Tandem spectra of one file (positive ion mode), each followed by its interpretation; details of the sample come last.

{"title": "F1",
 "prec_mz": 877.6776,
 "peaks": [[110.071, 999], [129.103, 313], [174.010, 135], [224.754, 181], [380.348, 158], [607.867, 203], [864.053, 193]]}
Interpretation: No annotation. tR 15.8 min. CE 50.

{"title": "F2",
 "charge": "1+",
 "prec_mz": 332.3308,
 "peaks": [[58.065, 327, "C3H8N+"], [91.054, 999, "C7H7+"], [240.268, 230, "C16H34N+ (C7H8 lost)"], [332.331, 757, "C23H42N+ (precursor)"]]}
Interpretation: [M]+ of C23H42N: Benzyl-dimethyl-tetradecylammonium, CCCCCCCCCCCCCC[N+](C)(C)Cc1ccccc1, or an isomer much like it. Likely class: Benzene and substituted derivatives. tR 15.8 min. CE 50.
Candidates for C23H42N [M]+, with the chance of each: 0.96 Benzyl-dimethyl-tetradecylammonium, CCCCCCCCCCCCCC[N+](C)(C)Cc1ccccc1; 0.04 other

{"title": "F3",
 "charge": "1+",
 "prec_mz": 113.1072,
 "peaks": [[44.050, 111, "C2H6N+ (C4H7N lost)"], [70.065, 357, "C4H8N+ (C2H5N lost)"], [90.934, 50], [96.081, 235, "C6H10N+ (NH3 lost)"], [113.107, 999, "C6H13N2+ (precursor)"]]}
Interpretation: Composition C6H13N2+; not identified further. tR 15.8 min. CE 50.
Candidates for C6H12N2 [M+H]+, with the chance of each: 0.06 2,4,5-trimethyl-2,3-dihydro-1H-imidazole, CC1=C(C)NC(C)N1; 0.06 5,6-dimethyl-1,2,3,6-tetrahydropyrazine, CC1=NCCNC1C; 0.06 1,2,3,6,7,8-hexahydro-1,4-diazocine, C1=NCCNCCC1; 0.03 1-[(2R)-pyrrolidin-2-yl]ethanimine, CC(=N)C1CCCN1; 0.79 other

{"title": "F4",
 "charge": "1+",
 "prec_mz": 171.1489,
 "peaks": [[42.924, 191], [46.065, 999, "C2H8N+"], [55.054, 260, "C4H7+"], [66.959, 202], [72.044, 782, "C3H6NO+ (C6H13N lost)"], [83.085, 242, "C6H11+ (piece *C1CCCCC1)"], [85.080, 202], [89.071, 294, "C3H9N2O+ (C6H10 lost)"], [171.150, 472, "C9H19N2O+ (precursor)"]]}
Interpretation: C9H18N2O, seen as [M+H]+; assigned to 3-Cyclohexyl-1,1-dimethylurea, CN(C)C(=O)NC1CCCCC1. tR 15.8 min. CE 50.
Candidates for C9H18N2O [M+H]+, with the chance of each: 0.91 3-Cyclohexyl-1,1-dimethylurea, CN(C)C(=O)NC1CCCCC1; 0.09 other

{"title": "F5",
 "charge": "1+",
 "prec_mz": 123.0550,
 "peaks": [[55.995, 34], [69.067, 33], [76.094, 85], [80.049, 236, "C5H6N+ (HNCO lost)"], [96.045, 44, "C5H6NO+ (HCN lost)"], [123.055, 999, "C6H7N2O+ (precursor)"]]}
Interpretation: Ion C6H7N2O+, likely [M+H]+ of C6H6N2O; structure open. tR 15.8 min. CE 50.
Candidates for C6H6N2O [M+H]+, with the chance of each: 0.30 Nicotinamide, NC(=O)c1cccnc1; 0.30 Isonicotinamide, NC(=O)c1ccncc1; 0.40 other

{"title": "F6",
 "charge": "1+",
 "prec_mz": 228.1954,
 "peaks": [[50.918, 437], [67.054, 721, "C5H7+"], [72.010, 489], [81.070, 508, "C6H9+"], [83.086, 731, "C6H11+"], [95.086, 999, "C7H11+"], [197.249, 464]]}
Interpretation: Composition C13H26NO2+; not identified further. tR 15.9 min. CE 50.

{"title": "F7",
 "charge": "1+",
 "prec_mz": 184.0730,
 "peaks": [[54.005, 303], [72.081, 317, "C4H10N+"], [74.887, 289], [86.097, 999, "C5H12N+ (H3PO4 lost)"], [125.000, 891, "C2H6O4P+ (C3H9N lost)"], [143.883, 311], [184.073, 856, "C5H15NO4P+ (precursor)"]]}
Interpretation: Composition C5H15NO4P+; not identified further. Likely class: Organic phosphoric acids and derivatives. tR 15.9 min. CE 50.

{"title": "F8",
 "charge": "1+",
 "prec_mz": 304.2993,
 "peaks": [[58.065, 384, "C3H8N+"], [91.054, 999, "C7H7+"], [212.237, 212, "C14H30N+ (C7H8 lost)"], [304.299, 507, "C21H38N+ (precursor)"]]}
Interpretation: [M]+ of C21H38N: Benzododecinium, CCCCCCCCCCCC[N+](C)(C)Cc1ccccc1, or an isomer much like it. Likely class: Benzene and substituted derivatives. tR 15.9 min. CE 50.
Candidates for C21H38N [M]+, with the chance of each: 0.97 Benzododecinium, CCCCCCCCCCCC[N+](C)(C)Cc1ccccc1; 0.03 other

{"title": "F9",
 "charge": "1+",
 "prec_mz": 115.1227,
 "peaks": [[44.050, 76, "C2H6N+ (C4H9N lost)"], [55.054, 201, "C4H7+ (C2H8N2 lost)"], [70.065, 320, "C4H8N+ (C2H7N lost)"], [72.081, 999, "C4H10N+ (C2H5N lost)"], [87.092, 83, "C4H11N2+ (C2H4 lost)"], [98.096, 63, "C6H12N+ (NH3 lost)"], [105.113, 53], [115.122, 87, "C6H15N2+ (precursor)"]]}
Interpretation: Ion C6H15N2+, likely [M+H]+ of C6H14N2; structure open. tR 15.9 min. CE 50.
Candidates for C6H14N2 [M+H]+, with the chance of each: 0.05 2,4,5-trimethylimidazolidine, CC1NC(C)C(C)N1; 0.04 2-methyl-1,3-diazepane, CC1NCCCCN1; 0.04 N'-ethenylbutane-1,4-diamine, C=CNCCCCN; 0.03 2-(aziridin-1-yl)-2-methylpropan-1-amine, CC(C)(CN)N1CC1; 0.84 other

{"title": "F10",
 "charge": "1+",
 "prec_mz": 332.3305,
 "peaks": [[58.065, 375, "C3H8N+"], [91.054, 999, "C7H7+"], [240.269, 240, "C16H34N+ (C7H8 lost)"], [332.331, 808, "C23H42N+ (precursor)"]]}
Interpretation: [M]+ of C23H42N: Benzyl-dimethyl-tetradecylammonium, CCCCCCCCCCCCCC[N+](C)(C)Cc1ccccc1, or an isomer much like it. tR 15.9 min. CE 50.
Candidates for C23H42N [M]+, with the chance of each: 0.97 Benzyl-dimethyl-tetradecylammonium, CCCCCCCCCCCCCC[N+](C)(C)Cc1ccccc1; 0.03 other

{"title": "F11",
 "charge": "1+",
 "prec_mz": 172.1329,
 "peaks": [[41.001, 415, "C2HO+"], [50.048, 349], [67.054, 999, "C5H7+"], [74.901, 320], [109.101, 894, "C8H13+ (CH5NO2 lost)"], [160.009, 376]]}
Interpretation: Composition C9H18NO2+; not identified further. tR 15.9 min. CE 50.

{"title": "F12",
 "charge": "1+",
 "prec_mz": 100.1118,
 "peaks": [[43.026, 76], [55.054, 170, "C4H7+ (C2H7N lost)"], [83.085, 101, "C6H11+ (NH3 lost)"], [100.112, 999, "C6H14N+ (precursor)"]]}
Interpretation: Composition C6H14N+; not identified further. tR 15.9 min. CE 50.

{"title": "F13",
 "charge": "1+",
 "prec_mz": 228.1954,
 "peaks": [[55.054, 596, "C4H7+"], [67.054, 465, "C5H7+"], [69.885, 295], [77.068, 298], [81.070, 391, "C6H9+"], [89.931, 307], [94.028, 281], [95.086, 999, "C7H11+"], [104.003, 294], [196.090, 298]]}
Interpretation: Composition C13H26NO2+; not identified further. tR 15.9 min. CE 50.

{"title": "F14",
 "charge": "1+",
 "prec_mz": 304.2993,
 "peaks": [[58.065, 389, "C3H8N+"], [91.054, 999, "C7H7+"], [212.236, 216, "C14H30N+ (C7H8 lost)"], [304.300, 552, "C21H38N+ (precursor)"]]}
Interpretation: [M]+ of C21H38N: Benzododecinium, CCCCCCCCCCCC[N+](C)(C)Cc1ccccc1, or an isomer much like it. Likely class: Benzene and substituted derivatives. tR 16.0 min. CE 50.
Candidates for C21H38N [M]+, with the chance of each: 0.97 Benzododecinium, CCCCCCCCCCCC[N+](C)(C)Cc1ccccc1; 0.03 other

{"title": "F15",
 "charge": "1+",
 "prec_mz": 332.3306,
 "peaks": [[58.065, 360, "C3H8N+"], [91.054, 999, "C7H7+"], [240.269, 254, "C16H34N+ (C7H8 lost)"], [332.331, 815, "C23H42N+ (precursor)"]]}
Interpretation: Composition C23H42N+; not identified further. tR 16.0 min. CE 50.

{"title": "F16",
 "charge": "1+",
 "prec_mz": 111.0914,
 "peaks": [[42.034, 16, "C2H4N+ (C4H7N lost)"], [43.054, 11, "C3H7+ (C3H4N2 lost)"], [58.025, 12], [70.065, 213, "C4H8N+ (C2H3N lost)"], [111.092, 999, "C6H11N2+ (precursor)"]]}
Interpretation: Composition C6H11N2+; not identified further. tR 16.0 min. CE 50.

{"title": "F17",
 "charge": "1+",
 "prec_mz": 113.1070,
 "peaks": [[44.049, 89, "C2H6N+ (C4H7N lost)"], [70.065, 259, "C4H8N+ (C2H5N lost)"], [96.081, 242, "C6H10N+ (NH3 lost)"], [113.107, 999, "C6H13N2+ (precursor)"]]}
Interpretation: Composition C6H13N2+; not identified further. tR 16.0 min. CE 50.
Candidates for C6H12N2 [M+H]+, with the chance of each: 0.06 2,4,5-trimethyl-2,3-dihydro-1H-imidazole, CC1=C(C)NC(C)N1; 0.06 5,6-dimethyl-1,2,3,6-tetrahydropyrazine, CC1=NCCNC1C; 0.06 1,2,3,6,7,8-hexahydro-1,4-diazocine, C1=NCCNCCC1; 0.03 1-[(2R)-pyrrolidin-2-yl]ethanimine, CC(=N)C1CCCN1; 0.79 other

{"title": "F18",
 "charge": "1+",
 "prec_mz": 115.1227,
 "peaks": [[44.049, 78, "C2H6N+ (C4H9N lost)"], [55.054, 233, "C4H7+ (C2H8N2 lost)"], [70.065, 321, "C4H8N+ (C2H7N lost)"], [72.081, 999, "C4H10N+ (C2H5N lost)"], [98.096, 75, "C6H12N+ (NH3 lost)"], [115.123, 147, "C6H15N2+ (precursor)"]]}
Interpretation: Ion C6H15N2+, likely [M+H]+ of C6H14N2; structure open. tR 16.0 min. CE 50.
Candidates for C6H14N2 [M+H]+, with the chance of each: 0.05 2,4,5-trimethylimidazolidine, CC1NC(C)C(C)N1; 0.04 2-methyl-1,3-diazepane, CC1NCCCCN1; 0.04 N'-ethenylbutane-1,4-diamine, C=CNCCCCN; 0.03 2-(aziridin-1-yl)-2-methylpropan-1-amine, CC(C)(CN)N1CC1; 0.84 other

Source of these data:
Species: Homo sapiens (uninfected)
Instrument: Thermo Orbitrap Exploris 240
Run details: health: uninfected; treatment: vehicle (DMSO); time: 12 h; material: red blood cells; chromatography: HILIC; Atlantis Premier BEH Z-HILIC (100 x 2.1mm, 1.7um)
Dataset: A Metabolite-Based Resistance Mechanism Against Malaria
